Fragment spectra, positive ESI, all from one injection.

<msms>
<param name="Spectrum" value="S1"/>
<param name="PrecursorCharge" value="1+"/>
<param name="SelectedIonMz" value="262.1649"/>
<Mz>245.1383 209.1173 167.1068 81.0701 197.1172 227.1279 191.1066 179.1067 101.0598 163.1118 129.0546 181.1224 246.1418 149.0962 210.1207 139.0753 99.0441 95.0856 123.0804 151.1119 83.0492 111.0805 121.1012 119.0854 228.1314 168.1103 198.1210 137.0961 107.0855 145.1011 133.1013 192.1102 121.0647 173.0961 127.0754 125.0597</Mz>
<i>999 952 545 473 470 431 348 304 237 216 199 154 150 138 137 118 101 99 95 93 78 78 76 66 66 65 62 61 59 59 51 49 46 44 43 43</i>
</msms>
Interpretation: Ion C12H24NO5+, likely [M+NH4]+ of C12H20O5; structure open. Observed at 1.8 min.
Peaks:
- m/z 81.0701 C6H9+
- m/z 83.0492 C5H7O+
- m/z 95.0856 C7H11+
- m/z 99.0441 C5H7O2+
- m/z 101.0598 C5H9O2+
- m/z 107.0855 C8H11+
- m/z 111.0805 C7H11O+
- m/z 119.0854 C9H11+
- m/z 121.0647 C8H9O+
- m/z 121.1012 C9H13+
- m/z 125.0597 C7H9O2+
- m/z 127.0754 C7H11O2+
- m/z 129.0546 C6H9O3+
- m/z 133.1013 C10H13+
- m/z 137.0961 C9H13O+
- m/z 139.0753 C8H11O2+
- m/z 145.1011 C11H13+
- m/z 149.0962 C10H13O+
- m/z 151.1119 C10H15O+
- m/z 163.1118 C11H15O+ (loss of CH9NO4)
- m/z 167.1068 C10H15O2+ (loss of C2H9NO3)
- m/z 173.0961 C12H13O+ (loss of H11NO4)
- m/z 179.1067 C11H15O2+ (loss of CH9NO3)
- m/z 181.1224 C11H17O2+ (loss of CH7NO3)
- m/z 191.1066 C12H15O2+ (loss of H9NO3)
- m/z 197.1172 C11H17O3+ (loss of CH7NO2)
- m/z 209.1173 C12H17O3+ (loss of 2 H2O + NH3)
- m/z 227.1279 C12H19O4+ (loss of H2O + NH3)
- m/z 245.1383 C12H21O5+ (loss of NH3)

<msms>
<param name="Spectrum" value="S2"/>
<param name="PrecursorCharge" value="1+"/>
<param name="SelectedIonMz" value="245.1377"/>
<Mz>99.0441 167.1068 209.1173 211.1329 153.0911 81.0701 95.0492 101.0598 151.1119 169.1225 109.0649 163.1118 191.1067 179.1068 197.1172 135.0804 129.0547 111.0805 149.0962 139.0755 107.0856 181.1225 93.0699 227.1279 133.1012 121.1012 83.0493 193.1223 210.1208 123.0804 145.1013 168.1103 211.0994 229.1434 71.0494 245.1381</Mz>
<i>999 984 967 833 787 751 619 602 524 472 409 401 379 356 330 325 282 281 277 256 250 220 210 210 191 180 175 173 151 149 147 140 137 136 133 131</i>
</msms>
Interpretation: Ion formula probably C12H21O5+. Observed at 1.8 min.
Peaks:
- m/z 71.0494 C4H7O+
- m/z 81.0701 C6H9+
- m/z 83.0493 C5H7O+
- m/z 93.0699 C7H9+
- m/z 95.0492 C6H7O+
- m/z 99.0441 C5H7O2+
- m/z 101.0598 C5H9O2+
- m/z 107.0856 C8H11+
- m/z 109.0649 C7H9O+
- m/z 111.0805 C7H11O+
- m/z 121.1012 C9H13+
- m/z 129.0547 C6H9O3+
- m/z 133.1012 C10H13+
- m/z 135.0804 C9H11O+
- m/z 139.0755 C8H11O2+
- m/z 145.1013 C11H13+
- m/z 149.0962 C10H13O+ (loss of C2H8O4)
- m/z 151.1119 C10H15O+ (loss of C2H6O4)
- m/z 153.0911 C9H13O2+ (loss of C3H8O3)
- m/z 163.1118 C11H15O+ (loss of CH6O4)
- m/z 167.1068 C10H15O2+ (loss of C2H6O3)
- m/z 169.1225 C10H17O2+ (loss of C2H4O3)
- m/z 179.1068 C11H15O2+ (loss of CH6O3)
- m/z 181.1225 C11H17O2+ (loss of CH2O2 + H2O)
- m/z 191.1067 C12H15O2+ (loss of 3 H2O)
- m/z 197.1172 C11H17O3+ (loss of CH4O2)
- m/z 209.1173 C12H17O3+ (loss of 2 H2O)
- m/z 227.1279 C12H19O4+ (loss of H2O)
- m/z 245.1381 C12H21O5+ precursor

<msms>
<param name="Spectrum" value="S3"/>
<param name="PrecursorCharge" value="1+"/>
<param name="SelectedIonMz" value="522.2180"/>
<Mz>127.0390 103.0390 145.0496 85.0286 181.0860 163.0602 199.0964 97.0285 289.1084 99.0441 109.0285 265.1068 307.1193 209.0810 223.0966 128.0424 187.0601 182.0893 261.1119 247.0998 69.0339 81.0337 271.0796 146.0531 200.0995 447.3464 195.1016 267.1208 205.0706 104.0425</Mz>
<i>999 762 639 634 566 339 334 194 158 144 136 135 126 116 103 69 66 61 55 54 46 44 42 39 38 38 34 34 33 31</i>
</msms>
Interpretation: Ion C22H36NO13+, likely [M+NH4]+ of C22H32O13; structure open. Observed at 1.8 min.
Peaks:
- m/z 69.0339 C4H5O+
- m/z 81.0337 C5H5O+
- m/z 85.0286 C4H5O2+
- m/z 97.0285 C5H5O2+
- m/z 99.0441 C5H7O2+
- m/z 103.0390 C4H7O3+
- m/z 109.0285 C6H5O2+
- m/z 127.0390 C6H7O3+
- m/z 145.0496 C6H9O4+
- m/z 163.0602 C6H11O5+
- m/z 181.0860 C10H13O3+
- m/z 187.0601 C8H11O5+
- m/z 199.0964 C10H15O4+
- m/z 209.0810 C11H13O4+
- m/z 223.0966 C12H15O4+
- m/z 261.1119 C15H17O4+
- m/z 265.1068 C14H17O5+
- m/z 271.0796 C12H15O7+

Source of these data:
Sample origin: Homo sapiens
Mass spectrometer: Q Exactive
Study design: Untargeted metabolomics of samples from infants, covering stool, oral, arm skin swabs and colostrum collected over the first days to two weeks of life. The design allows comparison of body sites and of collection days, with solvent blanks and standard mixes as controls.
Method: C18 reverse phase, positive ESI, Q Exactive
Time: day 3
Extract: ethanol-water (9:1)
Material: arm skin swab
Tags: SEED, untargeted metabolomics, fecal
Repository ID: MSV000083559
